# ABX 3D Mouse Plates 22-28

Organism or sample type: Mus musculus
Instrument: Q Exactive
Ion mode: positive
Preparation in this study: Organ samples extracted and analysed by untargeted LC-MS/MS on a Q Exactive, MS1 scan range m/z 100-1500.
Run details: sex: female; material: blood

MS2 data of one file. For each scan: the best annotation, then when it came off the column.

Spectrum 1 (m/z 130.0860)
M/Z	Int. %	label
58.0655	3
84.0444	23	C4H6NO+ (C2H6O lost)
84.0807	100	C5H10N+ (CH2O2 lost)
85.0840	4
112.1119	27
113.1152	4
130.0860	38	C6H12NO2+ (precursor)
Call: The ion is C6H12NO2+. Possibly formed in the source. (p = 1.00). RT = 0.2 min

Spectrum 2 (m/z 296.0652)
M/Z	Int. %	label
86.0965	15	C5H12N+
102.0550	7	C4H8NO2+
104.1069	100	C5H14NO+ choline
105.1101	2
112.8957	5
180.9038	13
236.9923	29	C5H11KO6P+ from *CCOP(=O)([O-])OCC(O)CO
296.0654	25	C8H20KNO6P+ (precursor)
Call: C8H20NO6P, seen as [M+K]+; assigned to Glycero-3-phosphocholine, C[N+](C)(C)CCOP(=O)([O-])OCC(O)CO. (p = 0.90). RT = 0.3 min.
Structure candidates for C8H20NO6P [M+K]+, most likely first: Glycero-3-phosphocholine, C[N+](C)(C)CCOP(=O)([O-])OCC(O)CO 90%; not listed 10%

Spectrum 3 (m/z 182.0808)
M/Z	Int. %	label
91.0541	7	C7H7+ (C2H5NO3 lost)
95.0491	2	C6H7O+ (C3H5NO2 lost)
119.0491	22	C8H7O+ (CH5NO2 lost)
123.0439	36	C7H7O2+ (C2H5NO lost)
136.0755	100	C8H10NO+ (CH2O2 lost)
137.0794	3
147.0439	18	C9H7O2+ (H2O + NH3 lost)
165.0545	39	C9H9O3+ (NH3 lost)
182.0807	3	C9H12NO3+ (precursor)
Call: Level 2: Tyrosine | C9H11NO3 | [M+H]+ | c1cc(O)ccc1CC(N)C(=O)O. RT = 0.4 min

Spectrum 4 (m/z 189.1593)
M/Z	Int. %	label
60.0811	46	C3H10N+ protonated trimethylamine
84.0808	100	C5H10N+
85.0840	3
130.0860	95	C6H12NO2+ (C3H9N lost)
131.0897	2
144.1380	3	C8H18NO+ (CH3NO lost)
189.1594	53	C9H21N2O2+ (precursor)
Call: Level 2: Nepsilon,nepsilon,nepsilon-trimethyllysine | C9H20N2O2 | [M+H]+ | C[N+](C)(C)CCCCC(N)C(=O)[O-]. RT = 0.2 min

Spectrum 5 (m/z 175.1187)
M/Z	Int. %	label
60.0560	74
70.0653	100	C4H8N+
71.0686	2
72.0809	6	C4H10N+
112.0867	8	C5H10N3+ (CH5NO2 lost)
116.0704	62	C5H10NO2+ from *CCCC(N)C(=O)O
130.0972	25	C5H12N3O+ (CH3NO lost)
157.1081	4	C6H13N4O+ (H2O lost)
158.0922	21	C6H12N3O2+ (NH3 lost)
175.1187	76	C6H15N4O2+ (precursor)
Call: Level 2: Arginine | C6H14N4O2 | [M+H]+ | O=C(O)C(N)CCCNC(=N)N. RT = 0.3 min

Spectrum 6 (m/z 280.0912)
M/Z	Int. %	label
86.0964	15	C5H12N+
96.9218	4
104.1069	71	C5H14NO+ choline
112.8956	7
162.1120	3
164.9298	8
221.0184	100	C5H11NaO6P+ from *CCOP(=O)([O-])OCC(O)CO
222.0222	3
280.0916	37	C8H20NNaO6P+ (precursor)
Call: C8H20NO6P, seen as [M+Na]+; assigned to Glycero-3-phosphocholine, C[N+](C)(C)CCOP(=O)([O-])OCC(O)CO. (p = 0.97). RT = 0.3 min.
Structure candidates for C8H20NO6P [M+Na]+, most likely first: Glycero-3-phosphocholine, C[N+](C)(C)CCOP(=O)([O-])OCC(O)CO 97%; not listed 3%

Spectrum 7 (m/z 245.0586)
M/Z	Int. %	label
54.9966	4
73.9280	4
76.9057	3
92.0495	5	C6H6N+
95.0608	5	C5H7N2+
101.9789	4
120.0442	17	C7H6NO+
142.0321	6	C6H8NOS+
163.0857	6	C9H11N2O+ (H2O3S lost)
164.0706	24	C9H10NO2+ (H3NO2S lost)
228.0331	7	C9H10NO4S+ (NH3 lost)
245.0584	100	C9H13N2O4S+ (precursor)
Call: C9H13N2O4S+; most likely C9H12N2O4S as [M+H]+. No structure assigned. (p = 0.79). RT = 0.5 min

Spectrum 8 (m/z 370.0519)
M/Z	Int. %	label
58.0656	2
84.0808	4
97.0284	5	C5H5O2+
119.0103	35	C5H4NaO2+
120.9660	52
136.0617	16	C5H6N5+ protonated adenine
158.0436	100	C5H5N5Na+
164.9297	2
180.9036	3
196.8781	4
234.9975	14
250.0931	17
272.0744	4
311.1329	2
370.0514	20	C10H14N5NaO7P+ (precursor)
Call: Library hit: adenosine 5'-monophosphate; C10H14N5O7P; [M+Na]+; C1(COP(=O)(O)O)OC(n2cnc3c(N)ncnc32)C(O)C1O. No standard was run, so an isomer is possible. RT = 0.3 min

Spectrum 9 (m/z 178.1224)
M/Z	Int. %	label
56.9651	4
58.0656	26	C3H8N+
87.9651	4
88.0216	5
91.0540	10	C7H7+ (C4H9NO lost)
119.0490	49	C8H7O+ (C3H9N lost)
172.9518	9
178.1224	100	C11H16NO+ (precursor)
Call: The ion is C11H16NO+. (p = 1.00). RT = 2.0 min.
Structure candidates for C11H16NO [M]+, most likely first: (3-formylphenyl)methyl-trimethylazanium, C[N+](C)(C)Cc1cccc(C=O)c1 29%; (2-formylphenyl)methyl-trimethylazanium, C[N+](C)(C)Cc1ccccc1C=O 27%; trimethyl(phenacyl)azanium, C[N+](C)(C)CC(=O)c1ccccc1 16%; (4-formylphenyl)methyl-trimethylazanium, C[N+](C)(C)Cc1ccc(C=O)cc1 4%; not listed 24%

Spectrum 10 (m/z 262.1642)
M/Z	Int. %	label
59.0496	3
60.0812	13	C3H10N+
85.0284	100	C4H5O2+
144.1020	4	C7H14NO2+
145.0493	18	C6H9O4+
185.0806	5	C9H13O4+ (C3H11NO lost)
262.1645	59	C12H24NO5+ (precursor)
Call: CAR 5:0;O, C12H23NO5, [M+H]+; acylcarnitine by its class-specific fragments. RT = 0.4 min

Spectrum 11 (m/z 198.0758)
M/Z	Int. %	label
50.9768	4
59.9808	4
61.0710	4
73.9587	5
84.9597	7
92.0490	8	C6H6N+
93.1258	5
120.0442	12	C7H6NO+ (C2H6O3 lost)
138.0549	70	C7H8NO2+ (C2H4O2 lost)
148.0391	8	C8H6NO2+ (CH6O2 lost)
152.0704	40	C8H10NO2+ (CH2O2 lost)
166.0500	61	C8H8NO3+ (CH4O lost)
174.9850	51
180.0654	100	C9H10NO3+ (H2O lost)
184.0594	7	C8H10NO4+ (CH2 lost)
195.7721	6
198.0755	22	C9H12NO4+ (precursor)
Call: C9H12NO4+; most likely C9H11NO4 as [M+H]+. No structure assigned. (p = 0.89). RT = 1.8 min

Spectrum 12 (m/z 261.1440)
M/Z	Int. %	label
56.0274	2
59.9988	2
63.9465	2
84.0444	37	C4H6NO+
86.0964	100	C5H12N+
130.0498	16	C5H8NO3+
132.1018	66	C6H14NO2+
142.0479	3
198.1123	18	C10H16NO3+ (CH5NO2 lost)
244.1175	15	C11H18NO5+ (NH3 lost)
261.1435	15	C11H21N2O5+ (precursor)
Call: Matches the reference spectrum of gamma-Glutamylleucine. Formula C11H20N2O5, ion [M+H]+, structure CC(C)CC(N=C(O)CCC(N)C(=O)O)C(=O)O. Isomers are not excluded. RT = 1.0 min

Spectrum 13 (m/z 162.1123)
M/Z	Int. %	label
60.0812	19	C3H10N+
85.0284	6	C4H5O2+ (C3H11NO lost)
102.0912	7	C5H12NO+ (C2H4O2 lost)
103.0388	28	C4H7O3+ (C3H9N lost)
104.0422	1
162.1123	100	C7H16NO3+ (precursor)
Call: The ion is C7H16NO3+. (p = 1.00). RT = 0.3 min

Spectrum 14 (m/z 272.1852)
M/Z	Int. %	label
58.0655	100	C3H8N+
81.0699	5	C6H9+
84.0811	2
84.9598	2
115.0388	5	C5H7O3+
123.1168	26	C9H15+
133.0489	2
140.1434	9	C9H18N+
186.7869	2
272.1852	86	C14H26NO4+ (precursor)
Call: C14H26NO4+; most likely C14H25NO4 as [M+H]+. No structure assigned. (p = 0.98). RT = 2.2 min.
Structure candidates for C14H25NO4 [M+H]+, most likely first: COC(=O)CCC(=O)OC1CC(C)(C)NC(C)(C)C1 25%; CC1(C)CC(OC(=O)CCCC(=O)O)CC(C)(C)N1 23%; CC(CC(=O)OC1CC(C)(C)NC(C)(C)C1)C(=O)O 4%; not listed 48%

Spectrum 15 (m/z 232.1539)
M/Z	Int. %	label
60.0812	10	C3H10N+
84.9596	8
85.0284	100	C4H5O2+
158.9279	5
173.0806	16	C8H13O4+ (C3H9N lost)
176.9375	4
182.0810	3
204.9337	5
232.1541	31	C11H22NO4+ (precursor)
Call: acylcarnitine; CAR 4:0; C11H21NO4; [M+H]+. The spectrum gives chain length, not branching or attachment site. RT = 0.6 min

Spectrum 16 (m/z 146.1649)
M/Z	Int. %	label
58.0655	5	C3H8N+ (C4H12N2 lost)
72.0810	100	C4H10N+ from *CCCCN
73.0843	2
75.0918	8	C3H11N2+ (C4H9N lost)
84.0808	19
112.1119	28
129.1384	15	C7H17N2+ (NH3 lost)
130.0860	7
146.1649	13	C7H20N3+ (precursor)
Call: Putatively spermidine (C7H19N3, [M+H]+): NCCCCNCCCN. RT = 0.2 min

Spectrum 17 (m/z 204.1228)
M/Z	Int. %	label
60.0812	16	C3H10N+
85.0284	100	C4H5O2+
112.1119	2
129.1384	2
144.1017	4
145.0493	14	C6H9O4+ (C3H9N lost)
204.1228	37	C9H18NO4+ (precursor)
Call: The ion is C9H18NO4+. (p = 1.00). RT = 0.3 min

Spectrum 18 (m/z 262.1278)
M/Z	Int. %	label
59.0496	2
60.0812	18	C3H10N+
85.0284	100	C4H5O2+
103.0389	4	C4H7O3+
144.1017	4
145.0494	20	C6H9O4+
185.0803	4
203.0542	3
262.1282	28	C11H20NO6+ (precursor)
Call: CAR 4:1;O2, C11H19NO6, [M+H]+; acylcarnitine by its class-specific fragments. RT = 0.4 min

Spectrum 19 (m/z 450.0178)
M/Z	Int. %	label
97.0283	22	C5H5O2+
119.0100	3	C5H4NaO2+
120.9658	3
136.0615	18	C5H6N5+ protonated adenine
158.0433	3	C5H5N5Na+
198.9758	6
200.9320	100
216.9871	28	C5H7NaO6P+
250.0930	24
296.9528	20
314.9630	6
450.0191	2	C10H15N5NaO10P2+ (precursor)
Call: Adenosine 5'-diphosphate, C10H15N5O10P2, [M+Na]+, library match (level 2). SMILES c12ncnc(N)c1ncn2C1OC(COP(=O)(O)OP(=O)(O)O)C(O)C1O No standard was run, so an isomer is possible. RT = 0.3 min

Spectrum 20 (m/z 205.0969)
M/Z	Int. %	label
84.9596	3
118.0647	4	C8H8N+ (C3H5NO2 lost)
132.0806	8	C9H10N+ (C2H3NO2 lost)
144.0809	14	C10H10N+ (CH3NO2 lost)
146.0598	77	C9H8NO+ (C2H5NO lost)
147.0639	3
159.0916	4	C10H11N2+ (CH2O2 lost)
170.0603	2	C11H8NO+ (H2O + NH3 lost)
188.0704	100	C11H10NO2+ (NH3 lost)
189.0740	7
Call: [M+H]+, C11H12N2O2, NC(Cc1c[nH]c2ccccc12)C(=O)O, Tryptophan [level 2] Could also be O=C(O)CNCc1c[nH]c2ccccc12. RT = 0.9 min
